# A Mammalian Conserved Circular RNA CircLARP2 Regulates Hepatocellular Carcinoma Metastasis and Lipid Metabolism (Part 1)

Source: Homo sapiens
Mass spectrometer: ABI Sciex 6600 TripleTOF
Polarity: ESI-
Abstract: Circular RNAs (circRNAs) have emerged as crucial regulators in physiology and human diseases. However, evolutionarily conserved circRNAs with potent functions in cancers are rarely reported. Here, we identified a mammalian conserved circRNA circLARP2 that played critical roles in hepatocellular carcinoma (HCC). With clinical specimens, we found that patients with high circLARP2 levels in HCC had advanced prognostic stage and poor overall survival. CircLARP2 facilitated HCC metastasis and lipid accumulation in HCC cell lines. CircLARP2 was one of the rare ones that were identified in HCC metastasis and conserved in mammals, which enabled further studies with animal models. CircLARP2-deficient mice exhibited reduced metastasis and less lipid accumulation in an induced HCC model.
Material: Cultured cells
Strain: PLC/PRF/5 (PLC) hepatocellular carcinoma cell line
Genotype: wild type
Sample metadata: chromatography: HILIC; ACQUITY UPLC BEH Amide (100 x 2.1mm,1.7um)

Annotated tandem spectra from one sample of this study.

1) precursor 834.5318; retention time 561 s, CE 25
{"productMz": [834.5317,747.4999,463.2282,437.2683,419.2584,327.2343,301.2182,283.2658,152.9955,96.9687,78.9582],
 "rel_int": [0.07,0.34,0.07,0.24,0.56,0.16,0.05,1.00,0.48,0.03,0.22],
 "label": ["C46H77NO10P- (precursor)","C43H72O8P- (loss of C3H5NO2)","C25H36O6P-","C21H42O7P-","C21H40O6P-","C22H31O2-","C20H29O2-","C18H35O2-","C3H6O5P-","",""]}
Annotation: [M-H]- of PS 18:0_22:6, C46H78NO10P (rule-based lipid annotation).

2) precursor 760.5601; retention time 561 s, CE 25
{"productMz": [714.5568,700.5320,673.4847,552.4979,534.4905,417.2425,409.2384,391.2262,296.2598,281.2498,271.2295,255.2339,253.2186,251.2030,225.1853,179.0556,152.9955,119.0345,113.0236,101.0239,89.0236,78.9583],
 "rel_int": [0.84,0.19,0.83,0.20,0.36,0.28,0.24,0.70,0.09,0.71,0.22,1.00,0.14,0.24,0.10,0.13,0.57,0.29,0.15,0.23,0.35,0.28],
 "label": ["C40H76NO9- (loss of CH2O2)","","","","C34H64NO3-","","","","C18H34NO2-","C18H33O2-","C16H31O3-","C16H31O2-","C16H29O2-","C16H27O2-","","","","C4H7O4-","","C4H5O3-","",""]}
Annotation: Ion formula C41H78NO11-; adduct and structure open. Likely class: Sphingolipids. This ion alone may not settle the call. Estimated probability 0.91.

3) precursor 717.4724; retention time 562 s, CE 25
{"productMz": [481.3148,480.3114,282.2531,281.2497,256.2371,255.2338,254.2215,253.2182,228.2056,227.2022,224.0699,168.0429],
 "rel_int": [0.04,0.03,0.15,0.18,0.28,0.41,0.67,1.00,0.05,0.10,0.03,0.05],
 "label": ["","","","C18H33O2-","","C16H31O2-","","C16H29O2-","","C14H27O2-","",""]}
Annotation: Ion formula C38H70O10P-; adduct and structure open. Estimated probability 0.98.

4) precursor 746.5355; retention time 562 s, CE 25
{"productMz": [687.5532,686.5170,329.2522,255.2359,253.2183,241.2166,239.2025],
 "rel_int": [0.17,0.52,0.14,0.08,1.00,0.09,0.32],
 "label": ["","C38H73NO7P- (loss of C2H4O2)","","","C16H29O2-","","C15H27O2-"]}
Annotation: C40H77NO9P-; most likely C39H76NO7P as [M+HCOO]-. No structure assigned. Likely class: Glycerophospholipids. Estimated probability 0.94.

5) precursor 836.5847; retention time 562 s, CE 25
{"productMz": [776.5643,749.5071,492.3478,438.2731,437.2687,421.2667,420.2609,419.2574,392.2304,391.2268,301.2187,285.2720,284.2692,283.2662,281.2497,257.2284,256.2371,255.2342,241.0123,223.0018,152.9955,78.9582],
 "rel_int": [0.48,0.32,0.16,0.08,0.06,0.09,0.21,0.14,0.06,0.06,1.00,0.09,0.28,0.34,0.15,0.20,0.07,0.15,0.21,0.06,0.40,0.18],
 "label": ["C45H79NO7P- (loss of C2H4O2)","","C25H51NO6P-","","C21H42O7P-","","","C21H40O6P-","","C19H36O6P-","C20H29O2-","","","","C18H33O2-","C19H29-","","C16H31O2-","C6H10O8P-","C6H8O7P-","C3H6O5P-",""]}
Annotation: C47H83NO9P-; most likely C46H82NO7P as [M+HCOO]-. No structure assigned. Likely class: Glycerophospholipids. Estimated probability 0.96.

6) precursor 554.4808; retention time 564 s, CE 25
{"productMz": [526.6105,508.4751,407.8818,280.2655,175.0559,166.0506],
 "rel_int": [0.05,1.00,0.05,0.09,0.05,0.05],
 "label": ["","C32H62NO3- (loss of CH2O2)","","C18H34NO-","","C8H8NO3-"]}
Annotation: Ion formula C33H64NO5-; adduct and structure open. Estimated probability 0.98.

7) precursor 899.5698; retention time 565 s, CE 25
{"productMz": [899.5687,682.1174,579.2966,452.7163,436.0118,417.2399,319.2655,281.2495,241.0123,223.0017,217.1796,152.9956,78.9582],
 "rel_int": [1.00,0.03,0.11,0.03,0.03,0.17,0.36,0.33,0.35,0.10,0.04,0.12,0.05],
 "label": ["C48H84O13P- (precursor)","","C27H48O11P-","","","","C21H35O2-","C18H33O2-","C6H10O8P-","C6H8O7P-","","C3H6O5P-",""]}
Annotation: Fragments are those of a phosphatidylinositol. Mass fits PI 18:1_21:3, C48H85O13P, as [M-H]-. Chain lengths come from the fragments; sn-positions and double-bond positions are open.

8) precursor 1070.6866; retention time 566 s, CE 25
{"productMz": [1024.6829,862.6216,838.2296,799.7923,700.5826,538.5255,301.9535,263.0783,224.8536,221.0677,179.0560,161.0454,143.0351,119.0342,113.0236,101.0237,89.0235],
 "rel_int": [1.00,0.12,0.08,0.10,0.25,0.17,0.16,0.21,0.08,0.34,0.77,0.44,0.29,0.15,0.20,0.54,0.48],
 "label": ["C52H98NO18- (loss of CH2O2)","C50H86O11-•","","","","","","C10H15O8-","","C8H13O7-","C6H11O6-","C6H9O5-","C6H7O4-","","","",""]}
Annotation: Ion formula C53H100NO20-; adduct and structure open. Likely class: Sphingolipids. Estimated probability 0.96.
